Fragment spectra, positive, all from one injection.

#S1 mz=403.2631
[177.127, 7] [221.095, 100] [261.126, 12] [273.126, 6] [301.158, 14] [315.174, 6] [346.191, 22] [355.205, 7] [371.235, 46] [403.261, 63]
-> Ion formula probably C28H35O2+. Eluted at 653 s.
Peaks:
- 177.127 C12H17O+
- 221.095 C16H13O+
- 261.126 C19H17O+
- 273.126 C20H17O+
- 301.158 C22H21O+
- 315.174 C23H23O+ (C5H12O lost)
- 346.191 C24H26O2+•
- 355.205 C26H27O+ (C2H8O lost)
- 371.235 C27H31O+ (CH4O lost)
- 403.261 precursor

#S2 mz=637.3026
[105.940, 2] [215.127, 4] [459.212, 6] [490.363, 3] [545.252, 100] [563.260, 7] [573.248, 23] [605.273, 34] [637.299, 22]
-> Ion C37H41N4O6+, likely [M+H]+ of C37H40N4O6; structure open. Likely class: Tetrapyrroles and derivatives. Eluted at 669 s.
Candidates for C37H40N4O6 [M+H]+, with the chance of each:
- C=Cc1c(C)c2cc3nc(c(CC(=O)OC)c4nc(cc5[nH]c(cc1[nH]2)c(C)c5CC)C(C)=C4C(=O)OC)C(=CCC(=O)OC)C3C (0.26)
- C=Cc1c(C)c2cc3nc(c(CCC(=O)OC)c4nc(cc5[nH]c(cc1[nH]2)c(C)c5CC)C(C)=C4C(=O)OC)C(CCC(=O)O)=C3C (0.03)
- something else (0.71)
Peaks:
- 545.252 C34H33N4O3+ (C3H8O3 lost)
- 573.248 C35H33N4O4+ (C2H8O2 lost)
- 605.273 C36H37N4O5+ (CH4O lost)
- 637.299 precursor

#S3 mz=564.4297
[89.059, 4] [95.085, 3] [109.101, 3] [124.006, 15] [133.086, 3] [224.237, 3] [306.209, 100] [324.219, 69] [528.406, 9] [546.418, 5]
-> Ion C30H62NO6S+, likely [M+H]+ of C30H61NO6S; structure open. Likely class: Fatty Acyls. Eluted at 670 s.
Candidates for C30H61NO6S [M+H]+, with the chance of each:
- CCCCCCCCCCCCCC(O)C(=O)NC(CS(=O)(=O)O)C(O)CCCCCCCCCCCC (0.13)
- something else (0.87)
Peaks:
- 124.006 C2H6NO3S+
- 306.209 C15H32NO3S+
- 324.219 C15H34NO4S+
- 528.406 C30H58NO4S+ (2 H2O lost)
- 546.418 C30H60NO5S+ (H2O lost)

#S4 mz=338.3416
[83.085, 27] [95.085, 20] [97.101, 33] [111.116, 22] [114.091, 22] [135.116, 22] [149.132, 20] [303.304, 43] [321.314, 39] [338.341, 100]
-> Lipid FA 22:1 amide (C22H43NO, [M+H]+), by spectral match. The chain is known only by its carbons and double bonds. Class: fatty acid amide. Eluted at 691 s.
Peaks:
- 83.085 C6H11+
- 95.085 C7H11+
- 97.101 C7H13+
- 111.116 C8H15+
- 114.091 C6H12NO+
- 135.116 C10H15+
- 149.132 C11H17+
- 303.304 C22H39+ (H2O + NH3 lost)
- 321.314 C22H41O+ (NH3 lost)
- 338.341 precursor

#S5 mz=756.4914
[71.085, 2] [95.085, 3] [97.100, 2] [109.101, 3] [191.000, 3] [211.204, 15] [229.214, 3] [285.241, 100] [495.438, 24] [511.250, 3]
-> sulfoquinovosyldiacylglycerol; SQDG 14:0_14:0; C37H70O12S; [M+NH4]+. Branching and the place of the chain on the backbone are not determined. Eluted at 729 s.
Peaks:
- 211.204 C14H27O+
- 285.241 C17H33O3+
- 495.438 C31H59O4+

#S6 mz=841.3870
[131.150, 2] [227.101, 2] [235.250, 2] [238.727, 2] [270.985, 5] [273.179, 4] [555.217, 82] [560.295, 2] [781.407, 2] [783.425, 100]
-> Unknown. Eluted at 732 s.

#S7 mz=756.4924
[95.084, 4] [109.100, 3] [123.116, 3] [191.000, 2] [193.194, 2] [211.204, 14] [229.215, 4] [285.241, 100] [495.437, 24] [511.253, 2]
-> [M+NH4]+ of SQDG 14:0_14:0, C37H70O12S (rule-based lipid annotation). The spectrum gives chain length, not branching or attachment site. Eluted at 742 s.
Peaks:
- 211.204 C14H27O+
- 285.241 C17H33O3+
- 495.437 C31H59O4+

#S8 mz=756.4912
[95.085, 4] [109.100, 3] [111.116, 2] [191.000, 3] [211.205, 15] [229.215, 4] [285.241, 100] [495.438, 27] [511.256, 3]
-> sulfoquinovosyldiacylglycerol; SQDG 14:0_14:0; C37H70O12S; [M+NH4]+. Eluted at 743 s.
Peaks:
- 211.205 C14H27O+
- 285.241 C17H33O3+
- 495.438 C31H59O4+

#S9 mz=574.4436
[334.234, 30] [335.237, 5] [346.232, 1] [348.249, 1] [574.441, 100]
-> Ion C33H61NNaO5+, likely [M+Na]+ of C33H61NO5; structure open. Likely class: Carboxylic acids and derivatives. Eluted at 756 s.
Candidates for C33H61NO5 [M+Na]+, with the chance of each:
- CC(C)CCCCCCCC=CCCC(=O)OC(CCCCCCCCCCC(C)C)CC(=O)NCC(=O)O (0.24)
- 2-[8-[(Z)-pentadec-9-enoyl]oxyhexadecanoylamino]acetic acid, CCCCCC=CCCCCCCCC(=O)OC(CCCCCCCC)CCCCCCC(=O)NCC(=O)O (0.13)
- something else (0.63)
Peaks:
- 334.234 C18H33NNaO3+
- 574.441 precursor

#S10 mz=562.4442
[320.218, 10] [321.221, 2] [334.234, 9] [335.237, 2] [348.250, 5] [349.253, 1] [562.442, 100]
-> Ion C32H61NNaO5+, likely [M+Na]+ of C32H61NO5; structure open. Likely class: Carboxylic acids and derivatives. Eluted at 769 s.
Candidates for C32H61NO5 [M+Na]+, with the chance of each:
- 2-(8-pentadecanoyloxypentadecanoylamino)acetic acid, CCCCCCCCCCCCCCC(=O)OC(CCCCCCC)CCCCCCC(=O)NCC(=O)O (0.12)
- 2-(8-tetradecanoyloxyhexadecanoylamino)acetic acid, CCCCCCCCCCCCCC(=O)OC(CCCCCCCC)CCCCCCC(=O)NCC(=O)O (0.07)
- CC(C)CCCCCCCCCCCC(=O)OC(CCCCCCCCCC(C)C)CC(=O)NCC(=O)O (0.06)
- CC(C)CCCCCCCCCCCC(CC(=O)NCC(=O)O)OC(=O)CCCCCCCCCC(C)C (in silico) (0.05)
- CCCCCCCCCCCCCC(=O)OC(CCCCCCCCCCCCC)CC(=O)NCC(=O)O (in silico) (0.03)
- something else (0.67)
Peaks:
- 320.218 C17H31NNaO3+
- 334.234 C18H33NNaO3+
- 348.250 C19H35NNaO3+
- 562.442 precursor

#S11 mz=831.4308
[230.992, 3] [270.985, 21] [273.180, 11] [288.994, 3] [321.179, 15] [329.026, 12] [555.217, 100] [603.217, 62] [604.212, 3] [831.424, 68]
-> No annotation. Eluted at 821 s.

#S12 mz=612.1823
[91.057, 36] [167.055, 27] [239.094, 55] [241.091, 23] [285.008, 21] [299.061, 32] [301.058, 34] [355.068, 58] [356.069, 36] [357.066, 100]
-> No confident match or formula. Eluted at 824 s.

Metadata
Source given for the study: environmental samples
Mass spectrometer: LTQ Orbitrap Elite
Sample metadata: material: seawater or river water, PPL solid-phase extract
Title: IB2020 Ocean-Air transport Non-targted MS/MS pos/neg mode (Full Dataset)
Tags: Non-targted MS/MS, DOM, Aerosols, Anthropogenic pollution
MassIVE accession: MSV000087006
